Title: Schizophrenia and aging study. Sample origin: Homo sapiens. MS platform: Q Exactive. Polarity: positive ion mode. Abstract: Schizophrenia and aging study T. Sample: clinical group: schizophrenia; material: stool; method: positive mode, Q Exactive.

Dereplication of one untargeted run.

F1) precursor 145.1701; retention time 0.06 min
100.1121,100 C6H14N+ (loss of C2H7N)
122.0194,26
121.9663,13
101.1154,6
72.0810,6 C4H10N+ (loss of C4H11N)
84.9597,5
123.9647,5
145.1701,3 precursor
103.9556,3
118.9675,3
Call: C8H21N2+; most likely C8H20N2 as [M+H]+. No structure assigned. Estimated probability 0.92.
Structure candidates for C8H20N2 [M+H]+, most likely first: N,N'-diethylbutane-1,4-diamine, CCNCCCCNCC 0.17 | other 0.83

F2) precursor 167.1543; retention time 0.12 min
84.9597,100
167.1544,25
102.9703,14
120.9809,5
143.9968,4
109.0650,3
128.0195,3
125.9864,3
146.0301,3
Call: Unassigned.

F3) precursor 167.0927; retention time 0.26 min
167.0928,100 precursor
139.0981,62 C6H11N4+ (loss of CO)
122.0714,36 C6H8N3+ (loss of CH3NO)
81.0448,21 C4H5N2+ (loss of C3H6N2O)
95.0603,19 C5H7N2+ (loss of C2H4N2O)
112.0870,7 C5H10N3+ (loss of C2HNO)
84.9597,6
150.1027,6
140.1012,4
140.0821,4 C6H10N3O+ (loss of HCN)
123.0747,2
109.0761,2
144.9976,2
Call: The ion is C7H11N4O+. Estimated probability 0.99.
